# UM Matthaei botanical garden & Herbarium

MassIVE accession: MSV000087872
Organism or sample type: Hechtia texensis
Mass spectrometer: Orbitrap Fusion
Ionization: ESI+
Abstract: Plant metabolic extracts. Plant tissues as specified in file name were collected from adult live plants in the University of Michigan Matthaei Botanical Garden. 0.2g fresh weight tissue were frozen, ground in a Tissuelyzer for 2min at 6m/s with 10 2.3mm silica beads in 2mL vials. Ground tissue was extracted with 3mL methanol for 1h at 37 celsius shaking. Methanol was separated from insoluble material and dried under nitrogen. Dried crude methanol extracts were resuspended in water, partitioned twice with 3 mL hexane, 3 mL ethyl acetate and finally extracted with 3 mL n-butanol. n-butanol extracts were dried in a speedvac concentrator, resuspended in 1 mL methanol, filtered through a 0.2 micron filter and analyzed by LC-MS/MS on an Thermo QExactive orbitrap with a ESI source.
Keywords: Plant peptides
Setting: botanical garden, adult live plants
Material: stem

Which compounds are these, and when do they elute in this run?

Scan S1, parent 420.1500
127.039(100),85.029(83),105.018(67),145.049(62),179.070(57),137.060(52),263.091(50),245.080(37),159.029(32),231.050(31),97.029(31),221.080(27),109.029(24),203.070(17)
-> Likely formula C17H22O11 ([M+NH4]+, ion C17H26NO11+). It comes off at 3.68 min.
Peaks:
m/z 263.091 C14H15O5+
m/z 245.080 C14H13O4+
m/z 231.050 C9H11O7+
m/z 221.080 C12H13O4+
m/z 203.070 C12H11O3+
m/z 179.070 C10H11O3+
m/z 159.029 C6H7O5+
m/z 145.049 C6H9O4+
m/z 137.060 C8H9O2+
m/z 127.039 C6H7O3+
m/z 109.029 C6H5O2+
m/z 105.018 C3H5O4+
m/z 97.029 C5H5O2+
m/z 85.029 C4H5O2+
Candidates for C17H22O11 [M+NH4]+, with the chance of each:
0.13 O=C(O)CC(=O)OCC1OC(OCCc2ccc(O)c(O)c2)C(O)C(O)C1O (in silico)
0.87 not listed

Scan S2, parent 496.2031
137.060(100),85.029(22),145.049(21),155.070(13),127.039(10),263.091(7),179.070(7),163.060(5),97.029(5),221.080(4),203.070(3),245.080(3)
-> Likely formula C20H30O13 ([M+NH4]+, ion C20H34NO13+). Likely class: Organooxygen compounds. It comes off at 1.92 min.
Peaks:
m/z 263.091 C14H15O5+
m/z 179.070 C10H11O3+
m/z 163.060 C6H11O5+
m/z 155.070 C8H11O3+
m/z 145.049 C6H9O4+
m/z 137.060 C8H9O2+
m/z 127.039 C6H7O3+
m/z 97.029 C5H5O2+
m/z 85.029 C4H5O2+

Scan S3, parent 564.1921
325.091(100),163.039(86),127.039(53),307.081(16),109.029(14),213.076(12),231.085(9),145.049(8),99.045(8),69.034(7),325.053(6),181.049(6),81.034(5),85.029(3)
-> Likely formula C23H30O15 ([M+NH4]+, ion C23H34NO15+). Likely class: Cinnamic acids and derivatives. It comes off at 4.06 min.
Peaks:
m/z 325.091 C15H17O8+
m/z 307.081 C15H15O7+
m/z 231.085 C10H15O6+
m/z 213.076 C10H13O5+
m/z 181.049 C9H9O4+
m/z 163.039 C9H7O3+
m/z 145.049 C6H9O4+
m/z 127.039 C6H7O3+
m/z 109.029 C6H5O2+
m/z 99.045 C5H7O2+
m/z 81.034 C5H5O+
m/z 69.034 C4H5O+

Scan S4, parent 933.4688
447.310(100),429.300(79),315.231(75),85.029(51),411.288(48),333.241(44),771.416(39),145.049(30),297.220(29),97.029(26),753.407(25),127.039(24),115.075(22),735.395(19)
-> Likely formula C45H72O20 ([M+H]+, ion C45H73O20+). It comes off at 4.20 min.
Peaks:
m/z 771.416 C39H63O15+
m/z 753.407 C39H61O14+
m/z 735.395 C39H59O13+
m/z 447.310 C27H43O5+
m/z 429.300 C27H41O4+
m/z 411.288 C27H39O3+
m/z 333.241 C21H33O3+
m/z 315.231 C21H31O2+
m/z 297.220 C21H29O+
m/z 145.049 C6H9O4+
m/z 127.039 C6H7O3+
m/z 115.075 C6H11O2+
m/z 97.029 C5H5O2+
m/z 85.029 C4H5O2+

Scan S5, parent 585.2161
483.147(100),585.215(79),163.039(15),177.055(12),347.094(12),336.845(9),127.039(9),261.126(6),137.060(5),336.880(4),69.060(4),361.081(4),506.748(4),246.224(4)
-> Likely formula C25H38O14 ([M+Na]+, ion C25H38NaO14+). It comes off at 4.31 min.
Peaks:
m/z 585.215 C25H38NaO14+ (precursor)
m/z 483.147 C20H28NaO12+
m/z 347.094 C12H20NaO10+
m/z 177.055 C10H9O3+
m/z 163.039 C9H7O3+
m/z 137.060 C8H9O2+
m/z 127.039 C6H7O3+

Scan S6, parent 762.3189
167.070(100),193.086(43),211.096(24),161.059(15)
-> Likely formula C34H48O18 ([M+NH4]+, ion C34H52NO18+). It comes off at 4.17 min.
Peaks:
m/z 211.096 C11H15O4+
m/z 193.086 C11H13O3+
m/z 167.070 C9H11O3+
m/z 161.059 C10H9O2+
Candidates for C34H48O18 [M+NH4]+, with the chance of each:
0.07 COc1cc(C=CCO)cc(OC)c1OC(COC1OC(CO)C(O)C(O)C1O)Cc1cc(OC)c(OC2OC(CO)C(O)C(O)C2O)c(OC)c1
0.03 COc1cc(C=CCOC2OC(CO)C(O)C(O)C2O)cc(OC)c1OC(CO)Cc1cc(OC)c(OC2OC(CO)C(O)C(O)C2O)c(OC)c1 (in silico)
0.90 not listed

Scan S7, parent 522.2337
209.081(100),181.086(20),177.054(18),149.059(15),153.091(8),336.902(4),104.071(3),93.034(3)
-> Likely formula C26H32O10 ([M+NH4]+, ion C26H36NO10+). It comes off at 4.22 min.
Peaks:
m/z 209.081 C11H13O4+
m/z 181.086 C10H13O3+
m/z 177.054 C10H9O3+
m/z 153.091 C9H13O2+
m/z 149.059 C9H9O2+

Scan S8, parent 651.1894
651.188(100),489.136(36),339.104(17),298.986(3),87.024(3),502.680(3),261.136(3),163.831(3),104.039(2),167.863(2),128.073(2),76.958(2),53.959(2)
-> Ion formula C28H36NaO16+; adduct and structure open. It comes off at 3.95 min.
Peaks:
m/z 651.188 C28H36NaO16+ (precursor)
m/z 489.136 C22H26NaO11+
m/z 339.104 C14H20NaO8+
m/z 298.986 C5H8NaO13+

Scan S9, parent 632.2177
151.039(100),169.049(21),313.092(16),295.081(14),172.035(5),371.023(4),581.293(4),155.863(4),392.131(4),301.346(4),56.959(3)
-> Likely formula C27H34O16 ([M+NH4]+, ion C27H38NO16+). It comes off at 3.82 min.
Peaks:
m/z 371.023 C14H11O12+
m/z 313.092 C14H17O8+
m/z 295.081 C14H15O7+
m/z 169.049 C8H9O4+
m/z 151.039 C8H7O3+

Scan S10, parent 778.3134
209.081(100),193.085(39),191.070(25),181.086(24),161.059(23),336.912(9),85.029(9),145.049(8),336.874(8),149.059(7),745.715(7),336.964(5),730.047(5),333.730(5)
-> Likely formula C34H48O19 ([M+NH4]+, ion C34H52NO19+). It comes off at 3.73 min.
Peaks:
m/z 209.081 C11H13O4+
m/z 193.085 C11H13O3+
m/z 191.070 C11H11O3+
m/z 181.086 C10H13O3+
m/z 161.059 C10H9O2+
m/z 149.059 C9H9O2+
m/z 145.049 C6H9O4+
m/z 85.029 C4H5O2+

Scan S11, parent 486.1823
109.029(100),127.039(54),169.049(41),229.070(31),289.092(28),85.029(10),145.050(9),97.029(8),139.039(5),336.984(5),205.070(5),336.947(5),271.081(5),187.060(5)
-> Likely formula C18H28O14 ([M+NH4]+, ion C18H32NO14+). It comes off at 2.06 min.
Peaks:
m/z 289.092 C12H17O8+
m/z 229.070 C10H13O6+
m/z 205.070 C8H13O6+
m/z 187.060 C8H11O5+
m/z 169.049 C8H9O4+
m/z 145.050 C6H9O4+
m/z 139.039 C7H7O3+
m/z 127.039 C6H7O3+
m/z 109.029 C6H5O2+
m/z 97.029 C5H5O2+
m/z 85.029 C4H5O2+

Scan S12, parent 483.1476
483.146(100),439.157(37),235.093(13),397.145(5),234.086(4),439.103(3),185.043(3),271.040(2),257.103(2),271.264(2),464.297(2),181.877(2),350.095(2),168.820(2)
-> Likely formula C20H28O12 ([M+Na]+, ion C20H28NaO12+). It comes off at 3.94 min.
Peaks:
m/z 483.146 C20H28NaO12+ (precursor)
m/z 439.157 C19H28NaO10+ (CO2 lost)
m/z 397.145 C17H26NaO9+ (C3H2O3 lost)
m/z 257.103 C12H17O6+
m/z 235.093 C11H16NaO4+
m/z 234.086 C11H15NaO4+•
Candidates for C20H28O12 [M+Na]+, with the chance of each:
0.15 COc1cc(CCCO)cc(OC)c1OC1OC(COC(=O)CC(=O)O)C(O)C(O)C1O (in silico)
0.85 not listed

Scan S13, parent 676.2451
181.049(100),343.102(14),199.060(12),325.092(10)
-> Likely formula C29H38O17 ([M+NH4]+, ion C29H42NO17+). It comes off at 4.04 min.
Peaks:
m/z 343.102 C15H19O9+
m/z 325.092 C15H17O8+
m/z 199.060 C9H11O5+
m/z 181.049 C9H9O4+

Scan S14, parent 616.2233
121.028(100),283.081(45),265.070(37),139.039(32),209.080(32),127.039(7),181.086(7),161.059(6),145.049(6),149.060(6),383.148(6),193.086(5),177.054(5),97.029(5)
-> Likely formula C27H34O15 ([M+NH4]+, ion C27H38NO15+). It comes off at 3.94 min.
Peaks:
m/z 283.081 C13H15O7+
m/z 265.070 C13H13O6+
m/z 209.080 C11H13O4+
m/z 193.086 C11H13O3+
m/z 181.086 C10H13O3+
m/z 177.054 C10H9O3+
m/z 161.059 C10H9O2+
m/z 149.060 C9H9O2+
m/z 145.049 C6H9O4+
m/z 139.039 C7H7O3+
m/z 127.039 C6H7O3+
m/z 121.028 C7H5O2+
m/z 97.029 C5H5O2+

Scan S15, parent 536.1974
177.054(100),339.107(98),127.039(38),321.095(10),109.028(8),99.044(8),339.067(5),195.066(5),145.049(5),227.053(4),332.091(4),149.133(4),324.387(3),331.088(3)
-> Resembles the [M+NH4]+ spectrum of Fructofuranosyl 6-O-(4-hydroxybenzoyl)-alpha-D-glucopyranoside (O=C(OCC1OC(OC2(CO)OC(CO)C(O)C2O)C(O)C(O)C1O)c1ccc(O)cc1, m/z 480.1712); the precursor differs by +C3H4O. (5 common, 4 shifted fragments) Ion C22H34NO14+, neutral C22H30O14. The formula is firmer than the structure. It comes off at 3.98 min.
Peaks:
m/z 339.107 C16H19O8+
m/z 195.066 C10H11O4+
m/z 177.054 C10H9O3+
m/z 145.049 C6H9O4+
m/z 127.039 C6H7O3+
m/z 109.028 C6H5O2+
m/z 99.044 C5H7O2+

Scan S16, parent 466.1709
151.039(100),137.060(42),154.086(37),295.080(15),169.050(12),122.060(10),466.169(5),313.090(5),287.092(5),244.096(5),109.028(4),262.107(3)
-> Ion formula C22H28NO10+; adduct and structure open. It comes off at 3.66 min.
Peaks:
m/z 466.169 C22H28NO10+ (precursor)
m/z 295.080 C14H15O7+
m/z 287.092 C16H15O5+
m/z 244.096 C14H14NO3+
m/z 169.050 C8H9O4+
m/z 154.086 C8H12NO2+
m/z 151.039 C8H7O3+
m/z 137.060 C8H9O2+

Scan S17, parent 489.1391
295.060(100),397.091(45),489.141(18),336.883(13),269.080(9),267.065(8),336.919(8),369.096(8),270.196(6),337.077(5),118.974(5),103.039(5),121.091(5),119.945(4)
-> Likely formula C24H24O11 ([M+H]+, ion C24H25O11+). It comes off at 3.57 min.
Peaks:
m/z 489.141 C24H25O11+ (precursor)
m/z 397.091 C21H17O8+ (C3H8O3 lost)
m/z 369.096 C20H17O7+
m/z 337.077 C12H17O11+
m/z 295.060 C17H11O5+
m/z 269.080 C16H13O4+
m/z 267.065 C16H11O4+
m/z 103.039 C4H7O3+

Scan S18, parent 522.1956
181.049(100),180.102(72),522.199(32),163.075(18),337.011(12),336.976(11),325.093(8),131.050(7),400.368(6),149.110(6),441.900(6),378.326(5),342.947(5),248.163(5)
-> Likely formula C25H31NO11 ([M+H]+, ion C25H32NO11+). It comes off at 1.95 min.
Peaks:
m/z 522.199 C25H32NO11+ (precursor)
m/z 325.093 C15H17O8+
m/z 181.049 C9H9O4+
m/z 180.102 C10H14NO2+
m/z 163.075 C10H11O2+
m/z 131.050 C9H7O+
Candidates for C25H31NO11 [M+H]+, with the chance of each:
0.19 COc1cc(C(=O)OCC2OC(Oc3ccc(CCNC(C)=O)cc3)C(O)C(O)C2O)cc(OC)c1O (in silico)
0.81 not listed

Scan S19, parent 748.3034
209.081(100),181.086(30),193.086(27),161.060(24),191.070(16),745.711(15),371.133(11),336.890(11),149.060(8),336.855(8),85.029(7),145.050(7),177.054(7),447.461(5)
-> Likely formula C33H46O18 ([M+NH4]+, ion C33H50NO18+). It comes off at 3.83 min.
Peaks:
m/z 371.133 C17H23O9+
m/z 209.081 C11H13O4+
m/z 193.086 C11H13O3+
m/z 191.070 C11H11O3+
m/z 181.086 C10H13O3+
m/z 177.054 C10H9O3+
m/z 161.060 C10H9O2+
m/z 149.060 C9H9O2+
m/z 145.050 C6H9O4+
m/z 85.029 C4H5O2+

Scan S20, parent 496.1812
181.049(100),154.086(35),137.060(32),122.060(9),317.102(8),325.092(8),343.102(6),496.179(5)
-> Ion formula C23H30NO11+; adduct and structure open. It comes off at 3.66 min.
Peaks:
m/z 496.179 C23H30NO11+ (precursor)
m/z 343.102 C15H19O9+
m/z 325.092 C15H17O8+
m/z 317.102 C17H17O6+
m/z 181.049 C9H9O4+
m/z 154.086 C8H12NO2+
m/z 137.060 C8H9O2+
m/z 122.060 C7H8NO+

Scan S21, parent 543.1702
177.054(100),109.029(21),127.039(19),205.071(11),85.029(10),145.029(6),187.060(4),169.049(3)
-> Ion formula C24H31O14+; adduct and structure open. It comes off at 4.00 min.
Peaks:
m/z 205.071 C8H13O6+
m/z 177.054 C10H9O3+
m/z 145.029 C9H5O2+
m/z 127.039 C6H7O3+
m/z 109.029 C6H5O2+
m/z 85.029 C4H5O2+

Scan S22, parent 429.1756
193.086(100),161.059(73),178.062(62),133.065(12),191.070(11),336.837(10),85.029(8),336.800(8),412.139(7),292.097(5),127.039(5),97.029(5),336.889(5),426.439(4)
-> Ion formula C20H29O10+; adduct and structure open. It comes off at 3.83 min.
Peaks:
m/z 193.086 C11H13O3+
m/z 191.070 C11H11O3+
m/z 178.062 C10H10O3+•
m/z 161.059 C10H9O2+
m/z 133.065 C9H9O+
m/z 127.039 C6H7O3+
m/z 97.029 C5H5O2+
m/z 85.029 C4H5O2+
Candidates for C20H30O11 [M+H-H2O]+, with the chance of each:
0.12 COc1cc(C=CCO)cc(OC)c1OC(CO)COC1OC(CO)C(O)C(O)C1O
0.88 not listed

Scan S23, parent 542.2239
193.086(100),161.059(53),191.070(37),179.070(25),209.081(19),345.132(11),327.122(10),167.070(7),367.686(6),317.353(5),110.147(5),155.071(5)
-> Likely formula C25H32O12 ([M+NH4]+, ion C25H36NO12+). It comes off at 4.31 min.
Peaks:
m/z 345.132 C19H21O6+
m/z 209.081 C11H13O4+
m/z 193.086 C11H13O3+
m/z 191.070 C11H11O3+
m/z 179.070 C10H11O3+
m/z 167.070 C9H11O3+
m/z 161.059 C10H9O2+
m/z 155.071 C8H11O3+

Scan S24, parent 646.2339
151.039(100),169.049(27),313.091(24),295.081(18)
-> Likely formula C28H36O16 ([M+NH4]+, ion C28H40NO16+). It comes off at 3.95 min.
Peaks:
m/z 313.091 C14H17O8+
m/z 295.081 C14H15O7+
m/z 169.049 C8H9O4+
m/z 151.039 C8H7O3+

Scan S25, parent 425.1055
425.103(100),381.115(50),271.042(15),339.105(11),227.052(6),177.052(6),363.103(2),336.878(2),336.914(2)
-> Likely formula C17H22O11 ([M+Na]+, ion C17H22NaO11+). It comes off at 3.66 min.
Peaks:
m/z 425.103 C17H22NaO11+ (precursor)
m/z 381.115 C16H22NaO9+ (CO2 lost)
m/z 339.105 C14H20NaO8+ (C3H2O3 lost)
m/z 271.042 C9H12NaO8+
m/z 227.052 C8H12NaO6+
m/z 177.052 C8H10NaO3+
Candidates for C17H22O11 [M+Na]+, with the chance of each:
0.11 O=C(O)CC(=O)OCC1OC(Oc2ccc(CCO)cc2O)C(O)C(O)C1O (in silico)
0.03 O=C(O)CC(=O)OCC1OC(Oc2cc(CCO)ccc2O)C(O)C(O)C1O (in silico)
0.86 not listed
